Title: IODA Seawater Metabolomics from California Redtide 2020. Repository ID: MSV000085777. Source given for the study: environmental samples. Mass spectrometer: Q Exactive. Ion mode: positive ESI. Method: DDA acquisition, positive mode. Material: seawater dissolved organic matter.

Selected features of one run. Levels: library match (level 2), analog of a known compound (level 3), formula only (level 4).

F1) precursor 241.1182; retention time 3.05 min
121.1013/82
149.0709/225 C8H9N2O+ loss of C3H8O3
151.0866/243 C8H11N2O+ loss of C3H6O3
163.0867/466 C9H11N2O+ loss of C2H6O3
177.0909/67
181.0989/104
208.0843/264 C10H12N2O3+•
211.1077/115 C10H15N2O3+ loss of CH2O
223.1085/1000 C11H15N2O3+ loss of H2O
241.1215/69 precursor
-> Ion C11H17N2O4+, likely [M+H]+ of C11H16N2O4; structure open. Estimated probability 0.99.

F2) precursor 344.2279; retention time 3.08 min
87.0446/31
89.0602/1000 C4H9O2+ (*CCOCCO)
107.0706/16
133.0860/751
177.1121/166 C8H17O4+ (*CCOCCOCCOCCO)
195.1227/13
221.1382/28
239.1487/40
283.1749/38
327.2011/404 C14H31O8+ loss of NH3
-> heptaethylene glycol, OCCOCCOCCOCCOCCOCCOCCO; C14H30O8, [M+NH4]+. No standard was run. Likely class: Organooxygen compounds. Estimated probability 0.96.
Structure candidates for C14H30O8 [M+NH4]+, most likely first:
  96% heptaethylene glycol, OCCOCCOCCOCCOCCOCCOCCO
  4% none of these

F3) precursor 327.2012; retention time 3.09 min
87.0446/27
89.0602/1000 C4H9O2+
107.0708/16
133.0860/585
177.1121/111 C8H17O4+ loss of C6H14O4
239.1492/16
283.1754/22
309.0960/15
309.1384/15
327.2044/70 precursor
-> Ion formula C14H31O8+; adduct and structure open. Estimated probability 1.00.

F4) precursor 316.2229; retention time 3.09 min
86.0970/1000 C5H12N+
87.0446/176 C4H7O2+
116.0709/173 C5H10NO2+
171.1492/242 C9H19N2O+ loss of C6H11NO3
173.1284/116 C8H17N2O2+ loss of C7H13NO2
199.1441/83 C10H19N2O2+ loss of C5H11NO2
199.1805/552 C11H23N2O+ loss of C4H7NO3
203.1388/84 C9H19N2O3+ loss of C6H11NO
227.1752/155 C12H23N2O2+ loss of C3H7NO2
281.1023/67
-> Ion C15H30N3O4+, likely [M+H]+ of C15H29N3O4; structure open. Estimated probability 0.96.
Structure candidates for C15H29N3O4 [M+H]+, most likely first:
  13% Leu-Leu-Ala, CC(C)CC(N)C(=O)NC(CC(C)C)C(=O)NC(C)C(=O)O
  6% Leu-Ile-Ala, CCC(C)C(NC(=O)C(N)CC(C)C)C(=O)NC(C)C(=O)O
  5% Ile-Leu-Ala, CCC(C)C(N)C(=O)NC(CC(C)C)C(=O)NC(C)C(=O)O
  4% Ile-Ile-Ala, CCC(C)C(N)C(=O)NC(C(=O)NC(C)C(=O)O)C(C)CC
  72% none of these

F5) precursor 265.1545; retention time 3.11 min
119.0860/40
120.0810/1000 C8H10N+ loss of C6H11NO3
159.0808/44 C11H11O+ loss of C3H10N2O2
163.0737/66
166.0863/289 C9H12NO2+ loss of C5H9NO
219.0993/46
219.1509/87
247.1093/57
247.1438/270 C14H19N2O2+ loss of H2O
265.1543/625 precursor
-> Ion formula C14H21N2O3+; adduct and structure open. Likely class: Carboxylic acids and derivatives. Estimated probability 1.00.

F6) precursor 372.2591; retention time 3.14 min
87.0447/69 C4H7O2+
89.0602/1000 C4H9O2+
103.0394/121 C4H7O3+
133.0860/984
177.1123/203 C8H17O4+ loss of C8H21NO4
195.1227/75 C8H19O5+ loss of C8H19NO3
239.1487/75 C10H23O6+ loss of C6H15NO2
327.2014/852 C14H31O8+ loss of C2H7N
337.1288/100
372.2586/103 precursor
-> Ion C16H38NO8+, likely [M+NH4]+ of C16H34O8; structure open. Likely class: Organooxygen compounds. Estimated probability 0.95.
Structure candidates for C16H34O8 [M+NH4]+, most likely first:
  20% CCOCCOCCOCCOCCOCCOCCOCCO
  80% none of these

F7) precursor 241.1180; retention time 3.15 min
93.0703/106 C7H9+ loss of C4H8N2O4
121.1013/173
149.0708/226 C8H9N2O+ loss of C3H8O3
151.0865/254 C8H11N2O+ loss of C3H6O3
163.0866/468 C9H11N2O+ loss of C2H6O3
177.0909/95
181.0988/117
208.0842/284 C10H12N2O3+•
211.1080/121 C10H15N2O3+ loss of CH2O
223.1085/1000 C11H15N2O3+ loss of H2O
-> Ion C11H17N2O4+, likely [M+H]+ of C11H16N2O4; structure open. Estimated probability 0.99.

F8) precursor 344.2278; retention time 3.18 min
87.0446/29
89.0602/1000 C4H9O2+ (*CCOCCO)
131.0703/11
133.0859/736
177.1120/155 C8H17O4+ (*CCOCCOCCOCCO)
195.1225/12
221.1380/26
239.1486/35
283.1748/37
327.2010/370 C14H31O8+ loss of NH3
-> heptaethylene glycol, OCCOCCOCCOCCOCCOCCOCCO; C14H30O8, [M+NH4]+. No standard was run. Likely class: Organooxygen compounds. Estimated probability 0.96.
Structure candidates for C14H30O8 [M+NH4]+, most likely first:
  96% heptaethylene glycol, OCCOCCOCCOCCOCCOCCOCCO
  4% none of these

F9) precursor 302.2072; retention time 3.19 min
86.0970/975 C5H12N+
132.1021/60 C6H14NO2+ loss of C8H14N2O2
143.1179/621 C7H15N2O+ loss of C7H13NO3
157.1336/1000 C8H17N2O+ loss of C6H11NO3
171.1128/233 C8H15N2O2+ loss of C6H13NO2
185.1285/270 C9H17N2O2+ loss of C5H11NO2
189.1237/54 C8H17N2O3+ loss of C6H11NO
199.1805/55 C11H23N2O+ loss of C3H5NO3
249.1123/70
267.1229/70
-> Ion C14H28N3O4+, likely [M+H]+ of C14H27N3O4; structure open. Estimated probability 0.93.
Structure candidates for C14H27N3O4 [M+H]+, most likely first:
  17% Ala-Leu-Val, CC(C)CC(NC(=O)C(C)N)C(=O)NC(C(=O)O)C(C)C
  9% Ala-Ile-Val, CCC(C)C(NC(=O)C(C)N)C(=O)NC(C(=O)O)C(C)C
  3% Ala-Val-Leu, CC(C)CC(NC(=O)C(NC(=O)C(C)N)C(C)C)C(=O)O
  71% none of these

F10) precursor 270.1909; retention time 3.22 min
87.0446/14
89.0603/664 C4H9O2+ loss of C7H19NO4
103.0758/1000 C5H11O2+ (*CCOCCOC)
133.0861/437
147.1016/299 C7H15O3+ (*CCOCCOCCOC)
165.1124/26
177.1123/81 C8H17O4+ loss of C3H11NO2
209.1387/33
247.0490/19
253.1645/750 C11H25O6+ loss of NH3
-> 2,5,8,11,14-Pentaoxahexadecan-16-ol, COCCOCCOCCOCCOCCO; C11H24O6, [M+NH4]+. No standard was run. Likely class: Organooxygen compounds. Estimated probability 0.95.
Structure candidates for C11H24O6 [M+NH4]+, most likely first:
  95% 2,5,8,11,14-Pentaoxahexadecan-16-ol, COCCOCCOCCOCCOCCO
  5% none of these

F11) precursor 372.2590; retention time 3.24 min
87.0446/46 C4H7O2+
89.0602/1000 C4H9O2+
103.0393/78 C4H7O3+
133.0860/936
177.1121/210 C8H17O4+ loss of C8H21NO4
221.1377/44
239.1489/64 C10H23O6+ loss of C6H15NO2
283.1749/62 C12H27O7+ loss of C4H11NO
327.2013/820 C14H31O8+ loss of C2H7N
372.2592/82 precursor
-> Ion C16H38NO8+, likely [M+NH4]+ of C16H34O8; structure open. Likely class: Organooxygen compounds. Estimated probability 0.96.
Structure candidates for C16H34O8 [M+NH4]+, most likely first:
  20% CCOCCOCCOCCOCCOCCOCCOCCO
  80% none of these

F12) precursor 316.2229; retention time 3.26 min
86.0970/1000 C5H12N+
116.0708/68 C5H10NO2+
199.1805/464 C11H23N2O+ loss of C4H7NO3
203.1389/86 C9H19N2O3+ loss of C6H11NO
227.1754/153 C12H23N2O2+ loss of C3H7NO2
235.0963/55
263.1274/55
281.1022/88
281.1380/43
299.1126/49
-> Ion C15H30N3O4+, likely [M+H]+ of C15H29N3O4; structure open. Likely class: Polypeptides. Estimated probability 0.95.
Structure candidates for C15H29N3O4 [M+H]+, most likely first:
  8% Ile-Ile-Ala, CCC(C)C(N)C(=O)NC(C(=O)NC(C)C(=O)O)C(C)CC
  6% Leu-Leu-Ala, CC(C)CC(N)C(=O)NC(CC(C)C)C(=O)NC(C)C(=O)O
  6% Ile-Leu-Ala, CCC(C)C(N)C(=O)NC(CC(C)C)C(=O)NC(C)C(=O)O
  5% Leu-Ile-Ala, CCC(C)C(NC(=O)C(N)CC(C)C)C(=O)NC(C)C(=O)O
  75% none of these

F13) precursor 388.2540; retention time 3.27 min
87.0446/47 C4H7O2+
89.0602/1000 C4H9O2+ (*CCOCCO)
107.0707/17
131.0704/16
133.0860/666
177.1122/166 C8H17O4+ (*CCOCCOCCOCCO)
221.1384/24
283.1751/37
327.2012/32
371.2275/241 C16H35O9+ loss of NH3
-> Octaethylene glycol, OCCOCCOCCOCCOCCOCCOCCOCCO; C16H34O9, [M+NH4]+. No standard was run. Likely class: Organooxygen compounds. Estimated probability 0.91.
Structure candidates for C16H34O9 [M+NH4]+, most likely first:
  91% Octaethylene glycol, OCCOCCOCCOCCOCCOCCOCCOCCO
  9% none of these

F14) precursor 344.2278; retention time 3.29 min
87.0446/26
89.0602/1000 C4H9O2+ (*CCOCCO)
131.0703/12
133.0859/730
177.1121/158 C8H17O4+ (*CCOCCOCCOCCO)
195.1225/12
221.1381/27
239.1486/38
283.1748/36
327.2011/377 C14H31O8+ loss of NH3
-> heptaethylene glycol, OCCOCCOCCOCCOCCOCCOCCO; C14H30O8, [M+NH4]+. No standard was run. Likely class: Organooxygen compounds. Estimated probability 0.96.
Structure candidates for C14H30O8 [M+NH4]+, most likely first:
  96% heptaethylene glycol, OCCOCCOCCOCCOCCOCCOCCO
  4% none of these

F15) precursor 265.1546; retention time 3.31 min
120.0810/675 C8H10N+ loss of C6H11NO3
131.0494/21 C9H7O+ loss of C5H14N2O2
166.0863/1000 C9H12NO2+ loss of C5H9NO
191.0695/22
201.0912/21
218.0688/53
219.1508/57
247.1373/24
247.1419/23
265.1537/308 precursor
-> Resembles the [M+H]+ spectrum of Ala-phe (CC(N)C(=O)NC(Cc1ccccc1)C(=O)O, m/z 237.1234); the precursor differs by +C2H4. Ion C14H21N2O3+, neutral C14H20N2O3. The scaffold is a hypothesis.

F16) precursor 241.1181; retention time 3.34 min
121.1014/154
135.0806/100
149.0708/220 C8H9N2O+ loss of C3H8O3
151.0865/278 C8H11N2O+ loss of C3H6O3
163.0868/433 C9H11N2O+ loss of C2H6O3
177.0910/91
181.0990/99
208.0843/269 C10H12N2O3+•
211.1079/113 C10H15N2O3+ loss of CH2O
223.1086/1000 C11H15N2O3+ loss of H2O
-> Ion C11H17N2O4+, likely [M+H]+ of C11H16N2O4; structure open. Estimated probability 0.98.

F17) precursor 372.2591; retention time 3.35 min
87.0446/114 C4H7O2+
89.0603/1000 C4H9O2+
99.0446/104 C5H7O2+
103.0394/583 C4H7O3+
133.0860/858
177.1123/192 C8H17O4+ loss of C8H21NO4
291.1228/103
319.1177/155
327.2014/559 C14H31O8+ loss of C2H7N
337.1286/165
-> Ion C16H38NO8+, likely [M+NH4]+ of C16H34O8; structure open. Likely class: Organooxygen compounds. Estimated probability 0.92.
Structure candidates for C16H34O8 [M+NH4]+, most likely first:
  20% CCOCCOCCOCCOCCOCCOCCOCCO
  80% none of these

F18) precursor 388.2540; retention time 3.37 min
87.0446/44 C4H7O2+
89.0602/1000 C4H9O2+ (*CCOCCO)
131.0703/17
133.0860/694
177.1121/179 C8H17O4+ (*CCOCCOCCOCCO)
221.1383/24
239.1488/17
283.1749/37
327.2015/28
371.2274/267 C16H35O9+ loss of NH3
-> Octaethylene glycol, OCCOCCOCCOCCOCCOCCOCCOCCO; C16H34O9, [M+NH4]+. No standard was run. Likely class: Organooxygen compounds. Estimated probability 0.91.
Structure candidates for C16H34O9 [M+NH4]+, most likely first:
  91% Octaethylene glycol, OCCOCCOCCOCCOCCOCCOCCOCCO
  9% none of these

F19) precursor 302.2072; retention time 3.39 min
86.0970/377 C5H12N+
118.0865/28
132.1020/105 C6H14NO2+ loss of C8H14N2O2
143.1179/1000 C7H15N2O+ loss of C7H13NO3
157.1335/313 C8H17N2O+ loss of C6H11NO3
171.1127/386 C8H15N2O2+ loss of C6H13NO2
185.1284/115 C9H17N2O2+ loss of C5H11NO2
189.1234/23
203.1390/68 C9H19N2O3+ loss of C5H9NO
231.1703/34
-> Ion C14H28N3O4+, likely [M+H]+ of C14H27N3O4; structure open. Estimated probability 1.00.
Structure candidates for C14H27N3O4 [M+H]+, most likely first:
  9% Ala-Val-Leu, CC(C)CC(NC(=O)C(NC(=O)C(C)N)C(C)C)C(=O)O
  6% Ala-Val-Ile, CCC(C)C(NC(=O)C(NC(=O)C(C)N)C(C)C)C(=O)O
  85% none of these

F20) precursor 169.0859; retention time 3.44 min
81.0705/467 C6H9+ loss of C3H4O3
95.0860/264 C7H11+ loss of C2H2O3
109.0651/1000 C7H9O+ loss of C2H4O2
111.0444/324 C6H7O2+ loss of C3H6O
123.0806/660
127.0755/133 C7H11O2+ loss of C2H2O
141.0910/177 C8H13O2+ loss of CO
151.0755/257 C9H11O2+ loss of H2O
154.0737/213
169.0859/292 precursor
-> Ion formula C9H13O3+; adduct and structure open. Estimated probability 1.00.
Structure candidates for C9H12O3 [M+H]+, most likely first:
  9% 3-methyl-2-(3-oxobutyl)-2H-furan-5-one, CC(=O)CCC1OC(=O)C=C1C
  4% Epoxyoxophorone, CC1(C)CC(=O)C2OC2(C)C1=O
  3% 2-(3-oxobutyl)cyclopentane-1,3-dione, CC(=O)CCC1C(=O)CCC1=O
  3% CC(=O)CCC1=C(C)COC1=O (in silico)
  81% none of these

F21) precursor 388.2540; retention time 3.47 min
87.0446/43 C4H7O2+
89.0602/1000 C4H9O2+ (*CCOCCO)
131.0703/17
133.0860/714
177.1121/180 C8H17O4+ (*CCOCCOCCOCCO)
221.1382/27
239.1487/15
283.1749/36
327.2010/28
371.2273/250 C16H35O9+ loss of NH3
-> Octaethylene glycol, OCCOCCOCCOCCOCCOCCOCCOCCO; C16H34O9, [M+NH4]+. No standard was run. Likely class: Organooxygen compounds. Estimated probability 0.91.
Structure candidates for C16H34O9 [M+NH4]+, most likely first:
  91% Octaethylene glycol, OCCOCCOCCOCCOCCOCCOCCOCCO
  9% none of these

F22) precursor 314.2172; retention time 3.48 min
86.0969/94
89.0603/769 C4H9O2+
103.0758/1000 C5H11O2+
133.0860/514
147.1015/291 C7H15O3+ loss of C6H17NO4
177.1125/118
261.1126/69
279.1227/102
297.1339/49
297.1906/493 C13H29O7+ loss of NH3
-> Ion C13H32NO7+, likely [M+NH4]+ of C13H28O7; structure open. Estimated probability 0.99.
Structure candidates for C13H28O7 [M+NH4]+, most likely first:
  46% hexaethylene glycol monomethyl ether, COCCOCCOCCOCCOCCOCCO
  54% none of these

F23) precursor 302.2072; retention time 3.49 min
86.0970/337 C5H12N+
132.1021/263 C6H14NO2+ loss of C8H14N2O2
143.1180/1000 C7H15N2O+ loss of C7H13NO3
157.1336/184 C8H17N2O+ loss of C6H11NO3
171.1128/604 C8H15N2O2+ loss of C6H13NO2
185.1286/81 C9H17N2O2+ loss of C5H11NO2
203.1390/248 C9H19N2O3+ loss of C5H9NO
249.1117/58
267.0874/49
267.1223/64
-> Ion C14H28N3O4+, likely [M+H]+ of C14H27N3O4; structure open. Estimated probability 0.97.
Structure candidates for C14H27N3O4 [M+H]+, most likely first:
  9% Ala-Val-Leu, CC(C)CC(NC(=O)C(NC(=O)C(C)N)C(C)C)C(=O)O
  6% Ala-Val-Ile, CCC(C)C(NC(=O)C(NC(=O)C(C)N)C(C)C)C(=O)O
  85% none of these

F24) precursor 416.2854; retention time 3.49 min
86.0970/146
89.0603/1000 C4H9O2+
99.0446/79 C5H7O2+
103.0394/182 C4H7O3+
133.0860/910
177.1122/281 C8H17O4+
239.1489/83 C10H23O6+ loss of C8H19NO3
371.2278/535 C16H35O9+ loss of C2H7N
381.1145/111
416.2856/95 precursor
-> Ion C18H42NO9+, likely [M+NH4]+ of C18H38O9; structure open. Likely class: Organooxygen compounds. Estimated probability 0.94.

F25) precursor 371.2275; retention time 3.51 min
84.0450/27
86.0970/25
87.0446/44 C4H7O2+
89.0603/1000 C4H9O2+ (*CCOCCO)
107.0706/19
129.0659/22
133.0860/556
177.1123/106 C8H17O4+ (*CCOCCOCCOCCO)
240.0978/15
371.2299/36 precursor
-> Octaethylene glycol, OCCOCCOCCOCCOCCOCCOCCOCCO; C16H34O9, [M+H]+. No standard was run. Likely class: Organooxygen compounds. Estimated probability 0.92.
Structure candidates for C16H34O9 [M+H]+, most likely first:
  92% Octaethylene glycol, OCCOCCOCCOCCOCCOCCOCCOCCO
  8% none of these

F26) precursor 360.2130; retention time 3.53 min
86.0970/1000 C5H12N+
102.0555/254 C4H8NO2+
132.1020/277 C6H14NO2+
183.1130/366 C9H15N2O2+ loss of C7H15NO4
197.1283/197 C10H17N2O2+ loss of C6H13NO4
201.1234/797 C9H17N2O3+ loss of C7H13NO3
215.1391/404 C10H19N2O3+ loss of C6H11NO3
229.1182/641 C10H17N2O4+ loss of C6H13NO2
243.1340/561 C11H19N2O4+ loss of C5H11NO2
325.1288/197
-> Ion C16H30N3O6+, likely [M+H]+ of C16H29N3O6; structure open. Estimated probability 0.93.

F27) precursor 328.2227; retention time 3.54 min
86.0969/222 C5H12N+
89.0603/265
133.0862/218
169.1336/292 C9H17N2O+ loss of C7H13NO3
183.1494/197 C10H19N2O+ loss of C6H11NO3
197.1287/168 C10H17N2O2+ loss of C6H13NO2
215.1391/867 C10H19N2O3+ loss of C6H11NO
229.1547/1000 C11H21N2O3+ loss of C5H9NO
293.1027/200
328.2214/284 precursor
-> Ion C16H30N3O4+, likely [M+H]+ of C16H29N3O4; structure open. Estimated probability 0.99.
Structure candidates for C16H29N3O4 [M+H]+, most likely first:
  15% Diprotin B, CC(C)CC(NC(=O)C1CCCN1C(=O)C(N)C(C)C)C(=O)O
  3% Ile-Pro-Val, CCC(C)C(N)C(=O)N1CCCC1C(=O)NC(C(=O)O)C(C)C
  3% CCC(C)C(NC(=O)C1CCCN1C(=O)C(N)C(C)C)C(=O)O
  79% none of these

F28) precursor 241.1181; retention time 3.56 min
135.0806/130
149.0710/241 C8H9N2O+ loss of C3H8O3
151.0865/274 C8H11N2O+ loss of C3H6O3
163.0867/428 C9H11N2O+ loss of C2H6O3
165.0912/94
177.0912/94
181.0993/90
208.0843/281 C10H12N2O3+•
211.1075/108 C10H15N2O3+ loss of CH2O
223.1087/1000 C11H15N2O3+ loss of H2O
-> Ion C11H17N2O4+, likely [M+H]+ of C11H16N2O4; structure open. Estimated probability 0.98.

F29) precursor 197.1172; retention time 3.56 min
95.0496/244 C6H7O+ loss of C5H10O2
107.0860/377 C8H11+ loss of C3H6O3
133.1013/459
135.1169/444 C10H15+ loss of CH2O3
137.0597/319 C8H9O2+ loss of C3H8O
137.0962/314 C9H13O+ loss of C2H4O2
151.0756/260 C9H11O2+ loss of C2H6O
161.0961/337 C11H13O+ loss of 2 H2O
179.1065/1000 C11H15O2+ loss of H2O
197.1159/802 precursor
-> [M+H]+ of C11H16O3. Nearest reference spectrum Loliolide, CC1(C)CC(O)CC2(C)OC(=O)C=C12; the fit is partial, so an isomer is as likely. Belongs to Organoheterocyclic compounds > Benzofurans.

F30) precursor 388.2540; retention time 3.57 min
87.0446/39
89.0602/1000 C4H9O2+ (*CCOCCO)
131.0704/16
133.0860/699
177.1121/176 C8H17O4+ (*CCOCCOCCOCCO)
221.1383/27
239.1488/14
283.1750/34
327.2013/27
371.2275/253 C16H35O9+ loss of NH3
-> Octaethylene glycol, OCCOCCOCCOCCOCCOCCOCCOCCO; C16H34O9, [M+NH4]+. No standard was run. Likely class: Organooxygen compounds. Estimated probability 0.91.
Structure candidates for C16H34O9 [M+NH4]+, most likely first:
  91% Octaethylene glycol, OCCOCCOCCOCCOCCOCCOCCOCCO
  9% none of these

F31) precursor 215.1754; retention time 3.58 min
85.0654/43 C5H9O+ loss of C6H14N2O
113.1077/44 C6H13N2+ loss of C5H10O2
114.0916/841 C6H12NO+ loss of C5H11NO
131.1180/1000 C6H15N2O+ loss of C5H8O
141.0547/42
151.0754/24
151.1116/21
156.1383/123 C9H18NO+ loss of C2H5NO
173.1650/46 C9H21N2O+ loss of C2H2O
215.1754/203 precursor
-> Ion C11H23N2O2+, likely [M+H]+ of C11H22N2O2; structure open. Estimated probability 0.99.

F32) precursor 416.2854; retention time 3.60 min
86.0971/97
87.0447/93 C4H7O2+
89.0603/1000 C4H9O2+
103.0394/343 C4H7O3+
133.0860/777
177.1124/249 C8H17O4+
239.1490/81 C10H23O6+ loss of C8H19NO3
371.2277/454 C16H35O9+ loss of C2H7N
381.1145/118
416.2841/95 precursor
-> Ion C18H42NO9+, likely [M+NH4]+ of C18H38O9; structure open. Likely class: Organooxygen compounds. Estimated probability 0.95.

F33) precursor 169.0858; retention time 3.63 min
79.0549/130 C6H7+ loss of C3H6O3
81.0705/442 C6H9+ loss of C3H4O3
95.0860/253 C7H11+ loss of C2H2O3
109.0651/1000 C7H9O+ loss of C2H4O2
111.0444/400 C6H7O2+ loss of C3H6O
123.0807/755
127.0756/179 C7H11O2+ loss of C2H2O
151.0755/355 C9H11O2+ loss of H2O
154.0737/226
169.0861/294 precursor
-> Ion formula C9H13O3+; adduct and structure open. Estimated probability 1.00.

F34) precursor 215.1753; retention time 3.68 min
85.0653/39
95.0859/18
113.1076/38
114.0917/786 C6H12NO+ loss of C5H11NO
123.0807/20
131.1180/1000 C6H15N2O+ loss of C5H8O
137.0962/15
156.1383/116 C9H18NO+ loss of C2H5NO
173.1648/42 C9H21N2O+ loss of C2H2O
215.1754/201 precursor
-> Ion C11H23N2O2+, likely [M+H]+ of C11H22N2O2; structure open. Estimated probability 0.99.

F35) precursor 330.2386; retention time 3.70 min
86.0970/1000 C5H12N+
171.1491/341 C9H19N2O+ loss of C7H13NO3
185.1648/919 C10H21N2O+ loss of C6H11NO3
199.1440/109 C10H19N2O2+ loss of C6H13NO2
213.1598/446 C11H21N2O2+ loss of C5H11NO2
231.1703/191 C11H23N2O3+ loss of C5H9NO
249.1117/156
277.1071/204
295.1176/203
313.1279/158
-> Ion C16H32N3O4+, likely [M+H]+ of C16H31N3O4; structure open. Estimated probability 0.98.

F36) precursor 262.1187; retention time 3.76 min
86.0970/61 C5H12N+ loss of C8H4N2O3
149.0346/82 C7H5N2O2+ loss of C6H11NO
173.1075/36 C11H13N2+ loss of C2H3NO3
199.0860/38 C12H11N2O+ loss of CH5NO2
202.0611/121 C10H8N3O2+ loss of C3H8O
216.1134/38 C12H14N3O+ loss of CH2O2
217.0972/367 C12H13N2O2+ loss of CH3NO
220.0716/226 C10H10N3O3+ loss of C3H6
234.1238/161 C12H16N3O2+ loss of CO
262.1185/1000 precursor
-> Putatively Imazapyr (C13H15N3O3, [M+H]+): CC(C)C1(C)N=C(c2ncccc2C(=O)O)NC1=O A positional isomer or stereoisomer could give the same spectrum.

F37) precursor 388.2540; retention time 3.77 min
86.0970/224
89.0603/1000 C4H9O2+
133.0860/688
177.1122/197 C8H17O4+
289.1073/190
307.1180/256
335.1123/232
335.1496/134
353.1236/283
371.2270/231 C16H35O9+ loss of NH3
-> Ion formula C16H38NO9+; adduct and structure open. Likely class: Organooxygen compounds. Estimated probability 1.00.

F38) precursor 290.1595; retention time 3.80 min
101.0601/146 C5H9O2+ loss of C8H15NO4
109.0652/190 C7H9O+ loss of C6H15NO5
111.0444/138 C6H7O2+ loss of C7H17NO4
127.0755/240 C7H11O2+ loss of C6H13NO4
139.1119/143 C9H15O+ loss of C4H9NO5
167.1068/167 C10H15O2+ loss of C3H9NO4
169.0859/1000 C9H13O3+ loss of C4H11NO3
227.1276/300 C12H19O4+ loss of CH5NO2
255.1229/118 C13H19O5+ loss of H2O + NH3
273.1331/112 C13H21O6+ loss of NH3
-> Ion formula C13H24NO6+; adduct and structure open. Estimated probability 0.99.
